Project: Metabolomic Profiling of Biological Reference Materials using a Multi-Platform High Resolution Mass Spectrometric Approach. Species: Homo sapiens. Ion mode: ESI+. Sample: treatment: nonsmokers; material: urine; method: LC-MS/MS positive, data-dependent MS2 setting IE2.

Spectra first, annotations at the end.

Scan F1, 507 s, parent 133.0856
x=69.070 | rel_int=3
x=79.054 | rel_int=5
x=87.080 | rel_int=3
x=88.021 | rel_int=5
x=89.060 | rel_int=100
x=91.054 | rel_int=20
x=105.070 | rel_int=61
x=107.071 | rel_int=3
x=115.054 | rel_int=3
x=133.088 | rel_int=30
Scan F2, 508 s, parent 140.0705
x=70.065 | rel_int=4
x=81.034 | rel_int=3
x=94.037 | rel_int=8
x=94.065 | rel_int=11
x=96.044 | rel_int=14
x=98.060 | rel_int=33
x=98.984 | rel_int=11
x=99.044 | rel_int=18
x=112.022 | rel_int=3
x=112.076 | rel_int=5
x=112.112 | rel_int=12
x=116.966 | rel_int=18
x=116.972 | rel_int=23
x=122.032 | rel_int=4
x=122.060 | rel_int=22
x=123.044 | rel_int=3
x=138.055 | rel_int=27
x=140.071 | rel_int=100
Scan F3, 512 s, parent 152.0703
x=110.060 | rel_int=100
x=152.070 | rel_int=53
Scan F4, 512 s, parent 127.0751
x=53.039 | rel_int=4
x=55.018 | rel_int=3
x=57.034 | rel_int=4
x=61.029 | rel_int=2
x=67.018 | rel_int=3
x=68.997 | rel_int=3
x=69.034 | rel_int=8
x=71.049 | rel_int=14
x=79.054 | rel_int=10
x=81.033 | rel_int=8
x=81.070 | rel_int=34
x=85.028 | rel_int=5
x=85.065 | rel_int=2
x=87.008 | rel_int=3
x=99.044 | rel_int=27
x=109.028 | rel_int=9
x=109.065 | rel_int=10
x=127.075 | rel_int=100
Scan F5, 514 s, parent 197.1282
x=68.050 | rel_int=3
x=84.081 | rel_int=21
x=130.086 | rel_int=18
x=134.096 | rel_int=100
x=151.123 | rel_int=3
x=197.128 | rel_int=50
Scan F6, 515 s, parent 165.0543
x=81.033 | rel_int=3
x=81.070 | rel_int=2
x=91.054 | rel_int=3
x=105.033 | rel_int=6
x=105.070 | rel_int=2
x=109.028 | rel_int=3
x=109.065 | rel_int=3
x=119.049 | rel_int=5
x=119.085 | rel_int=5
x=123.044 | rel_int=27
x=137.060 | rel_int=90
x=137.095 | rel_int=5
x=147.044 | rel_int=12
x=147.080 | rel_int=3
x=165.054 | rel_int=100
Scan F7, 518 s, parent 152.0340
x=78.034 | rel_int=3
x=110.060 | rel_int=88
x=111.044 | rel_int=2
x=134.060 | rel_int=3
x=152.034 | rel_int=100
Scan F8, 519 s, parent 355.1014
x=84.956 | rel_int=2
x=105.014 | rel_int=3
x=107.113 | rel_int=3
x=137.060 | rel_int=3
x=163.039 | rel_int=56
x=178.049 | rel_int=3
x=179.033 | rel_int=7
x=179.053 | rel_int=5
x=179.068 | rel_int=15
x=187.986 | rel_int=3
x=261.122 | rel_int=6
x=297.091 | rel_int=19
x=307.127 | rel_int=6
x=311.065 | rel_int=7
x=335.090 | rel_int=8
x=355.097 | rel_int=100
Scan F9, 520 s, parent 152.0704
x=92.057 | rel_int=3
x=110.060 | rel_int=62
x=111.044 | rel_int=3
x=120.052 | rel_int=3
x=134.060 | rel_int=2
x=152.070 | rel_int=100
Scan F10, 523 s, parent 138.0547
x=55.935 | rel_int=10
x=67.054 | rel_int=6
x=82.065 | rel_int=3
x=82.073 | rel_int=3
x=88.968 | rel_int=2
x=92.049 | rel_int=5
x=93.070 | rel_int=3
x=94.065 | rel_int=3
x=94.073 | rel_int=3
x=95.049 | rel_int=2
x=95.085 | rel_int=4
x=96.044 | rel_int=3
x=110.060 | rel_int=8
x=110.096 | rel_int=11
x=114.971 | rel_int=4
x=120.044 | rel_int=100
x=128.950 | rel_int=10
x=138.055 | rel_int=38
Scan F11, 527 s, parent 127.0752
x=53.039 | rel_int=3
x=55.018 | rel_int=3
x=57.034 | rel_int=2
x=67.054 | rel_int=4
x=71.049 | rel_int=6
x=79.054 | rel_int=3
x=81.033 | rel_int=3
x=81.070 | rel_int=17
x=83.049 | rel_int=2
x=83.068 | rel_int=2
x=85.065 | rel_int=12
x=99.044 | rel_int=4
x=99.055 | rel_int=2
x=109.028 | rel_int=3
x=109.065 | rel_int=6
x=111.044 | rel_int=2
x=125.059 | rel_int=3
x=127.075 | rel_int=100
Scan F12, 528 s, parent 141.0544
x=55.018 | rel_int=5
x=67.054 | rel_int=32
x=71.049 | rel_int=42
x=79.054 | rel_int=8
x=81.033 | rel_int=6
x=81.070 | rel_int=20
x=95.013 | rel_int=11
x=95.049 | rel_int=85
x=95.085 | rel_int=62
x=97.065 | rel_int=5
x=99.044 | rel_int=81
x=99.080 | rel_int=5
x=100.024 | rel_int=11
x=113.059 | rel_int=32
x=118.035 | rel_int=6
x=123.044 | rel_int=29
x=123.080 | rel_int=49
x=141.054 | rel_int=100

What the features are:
F1 (133.0856): Composition C6H13O3+; not identified further. Estimated probability 0.99.
Peak formulas, by exact mass: 79.054: C6H7+ (loss of 3 H2O); 89.060: C4H9O2+ (loss of C2H4O)
Possible structures (probability): Triethylene glycol, OCCOCCOCCO as [M+H-H2O]+, p=30%; Paraldehyde, CC1OC(C)OC(C)O1 as [M+H]+, p=11%; 9-Crown-3, C1COCCOCCO1 as [M+H]+, p=7%; something else, p=52%
F2 (140.0705): Composition C7H10NO2+; not identified further.
Peak formulas, by exact mass: 70.065: C4H8N+ (loss of C3H2O2); 81.034: C5H5O+ (loss of C2H5NO); 94.065: C6H8N+ (loss of CH2O2); 96.044: C5H6NO+ (loss of C2H4O); 98.060: C5H8NO+ (loss of C2H2O); 99.044: C5H7O2+ (loss of C2H3N); 112.076: C6H10NO+ (loss of CO); 122.060: C7H8NO+ (loss of H2O); 123.044: C7H7O2+ (loss of NH3); 140.071: C7H10NO2+ (precursor)
F3 (152.0703): Composition C8H10NO2+; not identified further. Estimated probability 1.00.
Peak formulas, by exact mass: 110.060: C6H8NO+ (loss of C2H2O); 152.070: C8H10NO2+ (precursor)
F4 (127.0751): Composition C7H11O2+; not identified further. Estimated probability 1.00.
Peak formulas, by exact mass: 53.039: C4H5+ (loss of C3H6O2); 55.018: C3H3O+ (loss of C4H8O); 57.034: C3H5O+ (loss of C4H6O); 61.029: C2H5O2+ (loss of C5H6); 67.018: C4H3O+ (loss of C3H8O); 68.997: C3HO2+ (loss of C4H10); 69.034: C4H5O+ (loss of C3H6O); 71.049: C4H7O+ (loss of C3H4O); 79.054: C6H7+ (loss of CH4O2); 81.033: C5H5O+ (loss of C2H6O); 81.070: C6H9+ (loss of CH2O2); 85.028: C4H5O2+ (loss of C3H6); 85.065: C5H9O+ (loss of C2H2O); 99.044: C5H7O2+ (loss of C2H4); 109.065: C7H9O+ (loss of H2O); 127.075: C7H11O2+ (precursor)
F5 (197.1282): Composition C10H17N2O2+; not identified further. Class: Carboxylic acids and derivatives. Estimated probability 1.00.
Peak formulas, by exact mass: 84.081: C5H10N+; 130.086: C6H12NO2+ (loss of C4H5N); 134.096: C9H12N+ (loss of CH5NO2); 197.128: C10H17N2O2+ (precursor)
F6 (165.0543): Composition C9H9O3+; not identified further. Estimated probability 1.00.
Peak formulas, by exact mass: 105.033: C7H5O+ (loss of C2H4O2); 119.049: C8H7O+ (loss of CH2O2); 123.044: C7H7O2+ (loss of C2H2O); 137.060: C8H9O2+ (loss of CO); 147.044: C9H7O2+ (loss of H2O); 165.054: C9H9O3+ (precursor)
F7 (152.0340): Not annotated.
F8 (355.1014): Not annotated.
F9 (152.0704): Composition C8H10NO2+; not identified further.
Peak formulas, by exact mass: 110.060: C6H8NO+ (loss of C2H2O); 111.044: C6H7O2+ (loss of C2H3N); 152.070: C8H10NO2+ (precursor)
F10 (138.0547): Composition C7H8NO2+; not identified further. Estimated probability 1.00.
Peak formulas, by exact mass: 67.054: C5H7+ (loss of C2HNO2); 92.049: C6H6N+ (loss of CH2O2); 110.060: C6H8NO+ (loss of CO); 120.044: C7H6NO+ (loss of H2O); 138.055: C7H8NO2+ (precursor)
F11 (127.0752): Composition C7H11O2+; not identified further. Estimated probability 1.00.
Peak formulas, by exact mass: 53.039: C4H5+ (loss of C3H6O2); 55.018: C3H3O+ (loss of C4H8O); 57.034: C3H5O+ (loss of C4H6O); 67.054: C5H7+ (loss of C2H4O2); 71.049: C4H7O+ (loss of C3H4O); 79.054: C6H7+ (loss of CH4O2); 81.033: C5H5O+ (loss of C2H6O); 81.070: C6H9+ (loss of CH2O2); 83.049: C5H7O+ (loss of C2H4O); 85.065: C5H9O+ (loss of C2H2O); 99.044: C5H7O2+ (loss of C2H4); 109.065: C7H9O+ (loss of H2O); 111.044: C6H7O2+ (loss of CH4); 127.075: C7H11O2+ (precursor)
F12 (141.0544): Composition C7H9O3+; not identified further. Estimated probability 0.99.
Peak formulas, by exact mass: 55.018: C3H3O+ (loss of C4H6O2); 67.054: C5H7+ (loss of C2H2O3); 71.049: C4H7O+ (loss of C3H2O2); 79.054: C6H7+ (loss of CH2O3); 81.033: C5H5O+ (loss of C2H4O2); 95.013: C5H3O2+ (loss of C2H6O); 95.049: C6H7O+ (loss of CH2O2); 97.065: C6H9O+ (loss of CO2); 99.044: C5H7O2+ (loss of C2H2O); 113.059: C6H9O2+ (loss of CO); 123.044: C7H7O2+ (loss of H2O); 141.054: C7H9O3+ (precursor)
